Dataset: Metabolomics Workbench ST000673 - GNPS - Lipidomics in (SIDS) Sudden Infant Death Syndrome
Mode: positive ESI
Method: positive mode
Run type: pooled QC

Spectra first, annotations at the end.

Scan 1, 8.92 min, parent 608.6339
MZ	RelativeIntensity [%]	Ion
268.2999	22.4	C18H38N+
286.3101	3.0	C18H40NO+
340.3614	7.3
590.6245	28.7	C40H80NO+ (loss of H2O)
591.5927	0.6
591.6186	1.2
606.6740	1.2
608.6340	100.0	C40H82NO2+ precursor
Scan 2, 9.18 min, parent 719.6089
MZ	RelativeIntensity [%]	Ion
59.0654	10.8
60.0835	0.9
62.0605	0.7	C2H8NO+
184.0750	7.3
185.0841	1.5
225.1491	0.8	C13H21O3+
281.2772	1.4
351.2590	1.0
439.3820	7.7
519.4360	2.8
547.4691	0.6
618.6444	2.1
660.6100	2.1
702.6258	5.1
702.6950	2.2
719.6039	100.0	C40H84N2O6P+ precursor
Scan 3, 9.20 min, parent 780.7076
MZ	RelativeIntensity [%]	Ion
88.1134	16.9
102.1280	9.9
184.0729	10.7	C9H12O4+•
313.2735	5.0	C19H37O3+
495.4386	7.7	C31H59O4+
507.4026	5.4
523.4717	22.6	C33H63O4+
549.4791	10.4	C34H63NO4+•
549.5034	6.4
551.5033	22.9	C35H67O4+
575.5067	6.5
577.5182	100.0	C37H69O4+
597.4819	10.2
640.6281	10.2	C40H82NO4+ (loss of C8H12O2)
679.6205	5.7	C43H83O5+ (loss of C5H11NO)
721.4656	8.5
745.6214	27.2
763.6317	11.2
Scan 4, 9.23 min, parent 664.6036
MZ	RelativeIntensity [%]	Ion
161.1320	2.8
243.2107	2.1
367.3350	9.0	C27H43+
369.3516	100.0	C27H45+
647.5732	18.4	C45H75O2+ (loss of NH3)
Scan 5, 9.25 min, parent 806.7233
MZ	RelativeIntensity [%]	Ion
88.1136	30.1
184.0730	21.2	C9H12O4+•
343.2576	3.9
495.4421	18.5	C31H59O4+
509.4275	2.5
521.4559	9.3	C33H61O4+
533.4194	5.5
547.4705	7.7	C35H63O4+
549.4874	22.2	C35H65O4+
575.5026	100.0	C37H67O4+
577.5206	28.0	C37H69O4+
603.5347	18.2	C39H71O4+
702.6052	14.6
747.4925	2.1
771.6608	3.5
789.6574	6.4
Scan 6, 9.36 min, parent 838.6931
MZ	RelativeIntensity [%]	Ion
517.4263	4.7	C33H57O4+
519.4410	12.4	C33H59O4+
523.4717	3.2	C33H63O4+
541.4268	3.7	C35H57O4+
543.4376	1.9	C35H59O4+
551.5028	2.4	C35H67O4+
565.4836	10.9	C35H65O5+
571.4678	1.2
573.4846	1.5	C37H65O4+
593.5098	3.0
597.4914	1.4	C39H65O4+
599.5046	1.9	C39H67O4+
621.4869	4.0	C41H65O4+
623.5040	1.1	C41H67O4+
779.6157	2.2	C50H83O6+ (loss of C3H9N)
791.5555	1.4
821.6707	6.0	C53H89O6+ (loss of NH3)
838.6914	100.0	C53H92NO6+ precursor
Scan 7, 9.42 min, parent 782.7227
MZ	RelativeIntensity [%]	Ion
88.0765	1.2
88.1133	46.0
184.0727	12.2	C9H12O4+•
523.4712	6.7	C33H63O4+
551.5029	12.6	C35H67O4+
723.4833	1.9
782.7216	100.0	C48H96NO6+ precursor
Scan 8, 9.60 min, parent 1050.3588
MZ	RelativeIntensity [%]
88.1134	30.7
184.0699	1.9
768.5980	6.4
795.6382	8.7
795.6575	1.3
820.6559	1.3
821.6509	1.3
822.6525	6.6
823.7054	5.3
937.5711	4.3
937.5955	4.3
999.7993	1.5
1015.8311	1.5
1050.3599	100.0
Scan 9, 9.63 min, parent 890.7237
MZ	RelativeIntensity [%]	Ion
545.4558	21.7	C35H61O4+
569.4589	18.3	C37H61O4+
571.4738	19.8	C37H63O4+
573.4879	8.7	C37H65O4+
575.5056	51.6	C37H67O4+
577.5208	52.3	C37H69O4+
579.5293	9.1
589.4824	17.4	C37H65O5+
591.4988	61.6	C37H67O5+
593.5148	20.3	C37H69O5+
599.5042	17.3	C39H67O4+
601.5198	11.7	C39H69O4+
603.5366	18.5	C39H71O4+
617.5134	100.0	C39H69O5+
623.5032	8.8	C41H67O4+
855.7424	26.0
873.6964	11.3	C57H93O6+ (loss of NH3)
873.7512	55.7
Scan 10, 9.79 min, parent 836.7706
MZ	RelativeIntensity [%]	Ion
88.1130	34.4
184.0722	0.8
523.4725	3.2	C33H63O4+
549.4871	5.4	C35H65O4+
551.5038	5.7	C35H67O4+
563.4686	1.4
575.4973	1.0
577.5191	15.6	C37H69O4+
579.5262	0.8
605.5488	2.6	C39H73O4+
819.6998	2.5
836.7653	100.0	C52H102NO6+ precursor
Scan 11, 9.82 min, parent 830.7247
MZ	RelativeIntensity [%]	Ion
531.4423	3.9	C34H59O4+
533.4567	10.4	C34H61O4+
535.4705	16.5	C34H63O4+
545.4572	3.1	C35H61O4+
547.4733	2.0	C35H63O4+
549.4848	3.0	C35H65O4+
557.4566	3.8	C36H61O4+
559.4696	9.7	C36H63O4+
561.4899	2.6	C36H65O4+
571.4700	7.6	C37H63O4+
573.4872	11.9	C37H65O4+
575.5023	1.8	C37H67O4+
585.4895	4.5	C38H65O4+
587.5017	1.8	C38H67O4+
599.4980	2.1
601.5178	4.5	C39H69O4+
813.6908	7.6
830.7219	100.0	C52H96NO6+ precursor
Scan 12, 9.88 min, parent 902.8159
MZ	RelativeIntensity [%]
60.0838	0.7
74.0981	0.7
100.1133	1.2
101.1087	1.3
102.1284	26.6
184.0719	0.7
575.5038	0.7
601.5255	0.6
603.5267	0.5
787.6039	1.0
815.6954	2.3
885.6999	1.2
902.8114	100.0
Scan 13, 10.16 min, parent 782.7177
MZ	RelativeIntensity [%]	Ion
184.0736	7.4	C9H12O4+•
239.2368	1.0
481.4265	7.0	C30H57O4+
495.4414	11.8	C31H59O4+
509.4575	48.4	C32H61O4+
523.4728	32.3	C33H63O4+
537.4874	35.0	C34H65O4+
551.5004	5.7	C35H67O4+
565.5154	10.6
579.5332	1.8
593.5602	1.6
782.7241	100.0	C48H96NO6+ precursor
Scan 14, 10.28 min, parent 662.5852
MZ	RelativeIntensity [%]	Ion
147.1170	2.5
161.1305	2.2
203.1783	2.1
233.2246	2.0
243.2107	2.7
257.2273	2.2
365.3185	8.0	C27H41+
367.3370	11.4	C27H43+
369.3523	100.0	C27H45+
645.5651	2.8
662.5899	27.4	C45H76NO2+ precursor
Scan 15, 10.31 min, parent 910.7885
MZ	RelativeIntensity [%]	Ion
262.2519	1.6	C18H32N+
264.2679	2.3	C18H34N+
313.2684	1.2
563.5049	6.9	C36H67O4+
565.5166	13.8	C36H69O4+
589.5146	3.5
591.5321	3.2	C38H71O4+
611.5018	2.3	C40H67O4+
613.5215	2.2	C40H69O4+
623.5078	4.1	C41H67O4+
625.5191	1.5	C41H69O4+
630.6169	8.7	C42H80NO2+
637.5211	4.3	C42H69O4+
651.5387	1.6	C43H71O4+
828.7084	2.2	C52H94NO6+ (loss of C6H10)
892.8474	10.4
893.7595	5.1	C58H101O6+ (loss of NH3)
910.7840	100.0	C58H104NO6+ precursor
Scan 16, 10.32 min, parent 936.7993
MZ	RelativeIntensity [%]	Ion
102.1285	0.8
311.2378	0.8	C22H31O+
575.4966	1.1
577.5203	1.6	C37H69O4+
589.5195	7.9	C38H69O4+
591.5342	11.2	C38H71O4+
603.5281	0.7
615.5286	2.8
617.5456	1.1
637.5173	4.2	C42H69O4+
639.5309	0.9	C42H71O4+
649.5161	3.9	C43H69O4+
651.5350	0.9	C43H71O4+
663.5384	0.8	C44H71O4+
854.7270	15.4	C54H96NO6+ (loss of C6H10)
918.8586	1.9
919.7797	5.3	C60H103O6+ (loss of NH3)
936.7996	100.0	C60H106NO6+ precursor
Scan 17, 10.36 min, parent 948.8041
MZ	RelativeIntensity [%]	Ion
88.1132	4.4
89.1172	1.5
116.1444	7.0
117.1459	2.4
203.1799	1.3	C15H23+
269.2254	1.0	C20H29+
287.2375	1.9	C20H31O+
341.3060	1.7	C21H41O3+
575.5063	1.5	C37H67O4+
577.5130	1.1
603.5321	8.1	C39H71O4+
605.5497	1.0	C39H73O4+
625.5241	2.0	C41H69O4+
627.5333	12.3	C41H71O4+
647.5023	4.0	C43H67O4+
649.5179	2.0	C43H69O4+
931.7753	4.5	C61H103O6+ (loss of NH3)
948.8044	100.0	C61H106NO6+ precursor
Scan 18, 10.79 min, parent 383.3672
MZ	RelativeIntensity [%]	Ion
81.0721	6.8
95.0869	9.7	C7H11+
97.1015	5.8	C7H13+
105.0707	4.6	C8H9+
109.1021	8.0	C8H13+
119.0850	5.3	C9H11+
123.1175	4.6	C9H15+
133.1001	7.9
135.1176	12.5	C10H15+
147.1180	16.6	C11H15+
149.1331	8.9	C11H17+
161.1331	19.4	C12H17+
163.1498	4.9
175.1478	8.1	C13H19+
215.1793	6.6	C16H23+ (loss of C12H24)
243.2140	5.9
257.2265	5.1	C19H29+ (loss of C9H18)
383.3652	100.0	C28H47+ precursor
Scan 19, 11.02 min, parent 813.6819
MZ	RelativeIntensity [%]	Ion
184.0726	25.3	C5H15NO4P+
185.0748	0.9
795.6862	1.3
813.6845	100.0	C47H94N2O6P+ precursor
Scan 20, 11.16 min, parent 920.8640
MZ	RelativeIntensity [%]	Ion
521.4577	1.4	C33H61O4+
549.4868	3.8	C35H65O4+
551.5112	1.6
563.5051	2.2	C36H67O4+
577.5202	5.4	C37H69O4+
579.5302	1.3
591.5348	1.7	C38H71O4+
605.5549	2.4	C39H73O4+
607.5681	3.8	C39H75O4+
619.5649	10.6	C40H75O4+
621.5826	11.7	C40H77O4+
623.5759	1.2
633.5795	1.7	C41H77O4+
647.5976	13.0	C42H79O4+
649.6039	6.1
661.6097	1.6	C43H81O4+
675.6309	2.6	C44H83O4+
920.8617	100.0	C58H114NO6+ precursor
Scan 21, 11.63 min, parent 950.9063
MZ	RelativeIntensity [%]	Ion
537.4884	1.0
551.5026	9.6	C35H67O4+
565.5198	3.0	C36H69O4+
579.5350	8.9	C37H71O4+
593.5513	1.2	C38H73O4+
607.5659	1.1
649.6117	12.0	C42H81O4+
651.6093	2.0
663.6281	3.5	C43H83O4+
677.6429	28.1	C44H85O4+
691.6556	2.1
705.6768	1.2	C46H89O4+
950.9102	100.0	C60H120NO6+ precursor
Scan 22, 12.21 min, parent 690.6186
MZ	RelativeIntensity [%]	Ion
147.1159	2.2
369.3503	100.0	C27H45+
505.3098	2.9
575.5026	3.7
690.6107	29.9
Scan 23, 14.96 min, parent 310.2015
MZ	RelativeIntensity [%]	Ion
84.0811	5.7	C5H10N+
88.1143	20.6
101.0595	10.7	C5H9O2+
149.0199	6.9
152.1057	6.5
181.0487	6.0	C9H9O4+ (loss of C8H19N)
183.1841	7.5
191.1061	8.8	C12H15O2+ (loss of C5H13NO2)
209.1233	6.3
225.1952	10.8
227.1751	7.1
237.1134	17.4	C13H17O4+ (loss of C4H11N)
250.1758	6.9
265.1815	10.4	C16H25O3+ (loss of CH3NO)
268.1273	5.8
275.1638	6.4	C17H23O3+ (loss of H2O + NH3)
275.2029	12.1
293.1756	100.0	C17H25O4+ (loss of NH3)
Scan 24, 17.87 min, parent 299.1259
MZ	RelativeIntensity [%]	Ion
57.0715	2.6
57.0769	4.9
86.0617	3.2
88.1130	3.9
96.0471	5.6
96.9497	19.3	H2O2PS+
112.0408	2.2
128.1032	3.1
130.9385	79.7	H4O2PS2+ (loss of C12H24)
153.0140	17.6	C4H10O2PS+ (loss of C8H18S)
156.1055	12.4
164.9177	3.8
187.0008	100.0	C4H12O2PS2+ (loss of C8H16)
198.1139	9.4
198.1525	3.9
243.0629	42.1	C8H20O2PS2+ (loss of C4H8)
281.2469	5.8
299.1263	83.3	C12H28O2PS2+ precursor

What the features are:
1 (608.6339): Likely formula C40H81NO2 ([M+H]+, ion C40H82NO2+). Class: Fatty Acyls. (p = 1.00).
Chance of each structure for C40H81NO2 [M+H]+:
N-[(2S,3R)-3-hydroxyoctadecan-2-yl]docosanamide, CCCCCCCCCCCCCCCCCCCCCC(=O)NC(C)C(O)CCCCCCCCCCCCCCC 0.30
CCCCCCCCCCCCCCCCCCCCCC(=O)NC(CO)CCCCCCCCCCCCCCCC (in silico) 0.05
none of these 0.65
2 (719.6089): sphingomyelin; SM 35:0;O2; C40H83N2O6P; [M+H]+.
3 (780.7076): Ion formula probably C48H94NO6+.
4 (664.6036): Level 3: CE 18:3 | C45H74O2 | [M+NH4]+.
5 (806.7233): Ion formula C50H96NO6+; adduct and structure open.
6 (838.6931): [M+NH4]+ of TG 50:7, C53H88O6 (rule-based lipid annotation).
7 (782.7227): Ion formula C48H96NO6+; adduct and structure open.
8 (1050.3588): Unassigned.
9 (890.7237): Ion formula probably C57H96NO6+.
10 (836.7706): Ion formula C52H102NO6+; adduct and structure open. Class: Glycerolipids. (p = 0.99)
11 (830.7247): Ion formula C52H96NO6+; adduct and structure open. (p = 0.99)
12 (902.8159): Ion formula C57H108NO6+; adduct and structure open.
13 (782.7177): Ion formula probably C48H96NO6+.
14 (662.5852): Level 3: CE 18:4 | C45H72O2 | [M+NH4]+.
15 (910.7885): Ion formula C58H104NO6+; adduct and structure open.
16 (936.7993): Ion formula C60H106NO6+; adduct and structure open.
17 (948.8041): Ion formula C61H106NO6+; adduct and structure open. (p = 1.00)
18 (383.3672): Ion formula C28H47+; adduct and structure open. (p = 1.00).
Chance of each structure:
Campesterol, CC(C)C(C)CCC(C)C1CCC2C3CC=C4CC(O)CCC4(C)C3CCC12C as [M+H-H2O]+ 0.26
6alpha-hydroxycampestanol, CC(C)C(C)CCC(C)C1CCC2C3CC(O)C4CC(O)CCC4(C)C3CCC12C as [M+H-2H2O]+ 0.04
none of these 0.70
19 (813.6819): Likely formula C47H93N2O6P ([M+H]+, ion C47H94N2O6P+). Class: Sphingolipids.
20 (920.8640): Ion formula C58H114NO6+; adduct and structure open. (p = 1.00)
21 (950.9063): Level 3: TG 57:0 | C60H116O6 | [M+NH4]+.
22 (690.6186): Fragments are those of a cholesteryl ester. Mass fits CE 20:4, C47H76O2, as [M+NH4]+.
23 (310.2015): Ion formula C17H28NO4+; adduct and structure open.
24 (299.1259): Likely formula C12H27O2PS2 ([M+H]+, ion C12H28O2PS2+). (p = 0.92).
Chance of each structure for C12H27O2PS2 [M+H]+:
1-bis(butylsulfanyl)phosphoryloxybutane, CCCCOP(=O)(SCCCC)SCCCC 0.08
CC(C)COP(=O)(SCC(C)C)SCC(C)C 0.08
2-bis(butan-2-ylsulfanyl)phosphoryloxybutane, CCC(C)OP(=O)(SC(C)CC)SC(C)CC 0.03
none of these 0.81
